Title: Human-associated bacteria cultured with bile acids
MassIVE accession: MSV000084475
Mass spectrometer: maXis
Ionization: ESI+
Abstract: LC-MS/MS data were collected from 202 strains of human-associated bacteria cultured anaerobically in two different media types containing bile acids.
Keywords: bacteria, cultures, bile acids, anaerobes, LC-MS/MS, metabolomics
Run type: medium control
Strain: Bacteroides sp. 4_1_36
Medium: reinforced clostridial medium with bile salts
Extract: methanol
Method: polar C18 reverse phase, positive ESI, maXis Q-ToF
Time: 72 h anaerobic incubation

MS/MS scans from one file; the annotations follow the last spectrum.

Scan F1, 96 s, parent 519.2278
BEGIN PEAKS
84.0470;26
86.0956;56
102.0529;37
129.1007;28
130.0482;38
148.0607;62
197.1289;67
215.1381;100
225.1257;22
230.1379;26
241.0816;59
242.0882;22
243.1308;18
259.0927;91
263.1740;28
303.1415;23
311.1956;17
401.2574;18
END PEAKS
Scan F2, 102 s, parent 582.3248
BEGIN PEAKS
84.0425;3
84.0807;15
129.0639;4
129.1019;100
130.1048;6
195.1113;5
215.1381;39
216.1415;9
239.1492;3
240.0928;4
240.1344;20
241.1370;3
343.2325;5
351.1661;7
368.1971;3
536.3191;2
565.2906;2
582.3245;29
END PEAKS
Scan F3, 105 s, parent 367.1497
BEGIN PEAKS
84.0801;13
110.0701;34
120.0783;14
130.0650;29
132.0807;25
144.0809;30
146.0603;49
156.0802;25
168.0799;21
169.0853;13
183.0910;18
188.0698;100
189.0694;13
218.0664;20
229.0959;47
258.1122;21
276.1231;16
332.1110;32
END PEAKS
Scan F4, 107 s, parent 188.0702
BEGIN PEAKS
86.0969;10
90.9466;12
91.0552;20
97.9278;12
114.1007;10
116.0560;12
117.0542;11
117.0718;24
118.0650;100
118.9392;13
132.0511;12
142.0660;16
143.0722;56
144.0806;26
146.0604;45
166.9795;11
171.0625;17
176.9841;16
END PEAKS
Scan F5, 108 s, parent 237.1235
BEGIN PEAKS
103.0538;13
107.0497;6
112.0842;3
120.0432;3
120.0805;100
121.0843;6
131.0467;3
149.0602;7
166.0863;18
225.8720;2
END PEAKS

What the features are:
F1 (519.2278): Ion C21H35N4O11+, likely [M+H]+ of C21H34N4O11; structure open. Class: Polypeptides. (p = 0.93).
Assigned peaks: m/z 311.1956 C16H27N2O4+; m/z 303.1415 C9H23N2O9+; m/z 263.1740 C15H23N2O2+; m/z 259.0927 C10H15N2O6+; m/z 243.1308 C6H19N4O6+; m/z 242.0882 C7H16NO8+; m/z 241.0816 C10H13N2O5+; m/z 230.1379 C11H20NO4+; m/z 225.1257 C14H15N3+•; m/z 215.1381 C10H19N2O3+; m/z 197.1289 C10H17N2O2+; m/z 148.0607 C5H10NO4+; m/z 86.0956 C5H12N+
Structure candidates for C21H34N4O11 [M+H]+, most likely first: 9% CC(C)CC(NC(=O)C(N)CCC(=O)O)C(=O)NC(CCC(=O)O)C(=O)NC(CCC(=O)O)C(=O)O (in silico); 4% CCC(C)C(NC(=O)C(N)CCC(=O)O)C(=O)NC(CCC(=O)O)C(=O)NC(CCC(=O)O)C(=O)O (in silico); 87% other
F2 (582.3248): Ion C26H44N7O8+, likely [M+H]+ of C26H43N7O8; structure open. Class: Polypeptides.
Assigned peaks: m/z 582.3245 C26H44N7O8+ precursor; m/z 351.1661 C16H23N4O5+; m/z 240.1344 C11H18N3O3+; m/z 240.0928 C5H14N5O6+; m/z 215.1381 C10H19N2O3+; m/z 84.0807 C5H10N+
F3 (367.1497): Formula C17H22N2O7, ion [M+H]+. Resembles 1-beta-D-Glucopyranosyl-L-tryptophan (NC(Cc1cn(C2OC(CO)C(O)C(O)C2O)c2ccccc12)C(=O)O) but not peak for peak; possibly an isomer. Belongs to Nucleoside and nucleotide analogues.
Assigned peaks: m/z 332.1110 C17H18NO6+ (H2O + NH3 lost); m/z 276.1231 C15H18NO4+ (C2H5NO3 lost); m/z 258.1122 C15H16NO3+; m/z 229.0959 C13H13N2O2+; m/z 218.0664 C8H12NO6+; m/z 188.0698 C11H10NO2+; m/z 183.0910 C12H11N2+; m/z 168.0799 C12H10N+; m/z 156.0802 C11H10N+; m/z 146.0603 C9H8NO+; m/z 144.0809 C10H10N+; m/z 132.0807 C9H10N+; m/z 130.0650 C9H8N+
F4 (188.0702): Ion formula C11H10NO2+; adduct and structure open. (p = 0.97).
Assigned peaks: m/z 146.0604 C9H8NO+ (C2H2O lost); m/z 144.0806 C10H10N+ (CO2 lost); m/z 143.0722 C10H9N+•; m/z 142.0660 C10H8N+ (CH2O2 lost); m/z 118.0650 C8H8N+ (C3H2O2 lost); m/z 91.0552 C7H7+ (C4H3NO2 lost)
F5 (237.1235): Ion C12H17N2O3+, likely [M+H]+ of C12H16N2O3; structure open. Class: Carboxylic acids and derivatives. (p = 0.94).
Assigned peaks: m/z 166.0863 C9H12NO2+ (C3H5NO lost); m/z 149.0602 C9H9O2+ (C3H8N2O lost); m/z 120.0805 C8H10N+; m/z 107.0497 C7H7O+; m/z 103.0538 C8H7+
Structure candidates for C12H16N2O3 [M+H]+, most likely first: 14% 2-(ethylcarbamoylamino)-3-phenylpropanoic acid, CCNC(=O)NC(Cc1ccccc1)C(=O)O; 11% Ala-phe, CC(N)C(=O)NC(Cc1ccccc1)C(=O)O; 5% beta-Ala-Phe, NCCC(=O)NC(Cc1ccccc1)C(=O)O; 70% other
